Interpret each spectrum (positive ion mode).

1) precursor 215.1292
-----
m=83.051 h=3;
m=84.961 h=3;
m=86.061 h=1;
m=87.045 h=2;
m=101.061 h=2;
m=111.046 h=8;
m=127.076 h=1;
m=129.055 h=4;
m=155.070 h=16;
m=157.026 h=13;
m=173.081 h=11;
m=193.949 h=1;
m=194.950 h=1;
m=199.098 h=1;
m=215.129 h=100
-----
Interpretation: Unassigned. RT 0.6 min.

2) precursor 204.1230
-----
m=86.061 h=6 = C4H8NO+ (loss of C5H10O3);
m=87.045 h=88 = C4H7O2+ (loss of C5H11NO2);
m=88.049 h=5;
m=101.060 h=100 = C5H9O2+ (loss of C4H9NO2);
m=128.952 h=11;
m=130.086 h=57 = C6H12NO2+ (loss of C3H6O2);
m=139.984 h=6;
m=144.067 h=4;
m=144.102 h=27 = C7H14NO2+ (loss of C2H4O2);
m=146.963 h=11;
m=158.081 h=45 = C7H12NO3+ (loss of C2H6O);
m=163.943 h=13;
m=181.953 h=13;
m=204.126 h=18 = C9H18NO4+ (precursor)
-----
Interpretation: Composition C9H18NO4+; not identified further. (p = 0.99). RT 1.2 min.

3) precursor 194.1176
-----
m=107.050 h=4 = C7H7O+ (loss of C4H9NO);
m=109.959 h=3;
m=135.044 h=51 = C8H7O2+ (loss of C3H9N);
m=136.048 h=5;
m=149.963 h=2;
m=171.038 h=2;
m=178.053 h=2;
m=194.118 h=100 = C11H16NO2+ (precursor)
-----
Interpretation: Composition C11H16NO2+; not identified further. (p = 0.99). RT 1.0 min.

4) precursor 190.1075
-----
m=87.045 h=100 = C4H7O2+ (loss of C4H9NO2);
m=88.049 h=5;
m=105.963 h=10;
m=116.966 h=12;
m=130.086 h=39 = C6H12NO2+ (loss of C2H4O2);
m=139.982 h=20;
m=166.982 h=5;
m=167.979 h=28;
m=169.040 h=5;
m=190.107 h=9 = C8H16NO4+ (precursor)
-----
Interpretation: Composition C8H16NO4+; not identified further. Likely class: Carboxylic acids and derivatives. (p = 1.00). RT 1.1 min.

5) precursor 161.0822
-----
m=79.030 h=13 = C4H3N2+ (loss of C4H6N2);
m=92.050 h=9 = C6H6N+ (loss of C2H3N3);
m=93.045 h=58 = C5H5N2+ (loss of C3H4N2);
m=95.061 h=17 = C5H7N2+ (loss of C3H2N2);
m=96.045 h=22;
m=105.045 h=4 = C6H5N2+ (loss of C2H4N2);
m=107.061 h=5 = C6H7N2+ (loss of C2H2N2);
m=108.056 h=8 = C5H6N3+ (loss of C3H3N);
m=111.056 h=9;
m=119.061 h=21 = C7H7N2+ (loss of CH2N2);
m=120.056 h=91 = C6H6N3+ (loss of C2H3N);
m=121.064 h=25 = C6H7N3+•;
m=134.071 h=17 = C7H8N3+ (loss of HCN);
m=136.051 h=4;
m=161.082 h=100 = C8H9N4+ (precursor)
-----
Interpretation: Composition C8H9N4+; not identified further. (p = 1.00). RT 0.5 min.

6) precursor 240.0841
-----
m=87.045 h=72 = C4H7O2+ (loss of C5H8NNaO3);
m=89.061 h=6;
m=158.083 h=26;
m=172.097 h=100 = C8H14NO3+ (loss of CHNaO2);
m=173.103 h=13;
m=194.946 h=12;
m=217.963 h=8
-----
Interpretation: C9H15NNaO5+; most likely C9H15NO5 as [M+Na]+. No structure assigned. Another ion of the same compound would help confirm this. (p = 0.92). RT 0.8 min.

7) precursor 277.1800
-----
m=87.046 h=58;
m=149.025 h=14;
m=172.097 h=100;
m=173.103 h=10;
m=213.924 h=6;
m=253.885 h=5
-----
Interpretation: Unassigned. RT 1.1 min.

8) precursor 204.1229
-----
m=86.061 h=14 = C4H8NO+ (loss of C5H10O3);
m=87.045 h=91 = C4H7O2+ (loss of C5H11NO2);
m=88.077 h=7 = C4H10NO+ (loss of C5H8O3);
m=101.060 h=100 = C5H9O2+ (loss of C4H9NO2);
m=111.046 h=4;
m=130.086 h=59 = C6H12NO2+ (loss of C3H6O2);
m=135.947 h=5;
m=139.984 h=4;
m=144.102 h=27 = C7H14NO2+ (loss of C2H4O2);
m=146.963 h=8;
m=158.081 h=51 = C7H12NO3+ (loss of C2H6O);
m=163.941 h=20;
m=181.954 h=11;
m=204.126 h=25 = C9H18NO4+ (precursor)
-----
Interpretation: Composition C9H18NO4+; not identified further. (p = 0.99). RT 0.6 min.

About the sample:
MS platform: Q-Exactive
Run type: pooled QC
Method: Q-Exactive LC-MS/MS
Project: 3D-Maize I
Accession: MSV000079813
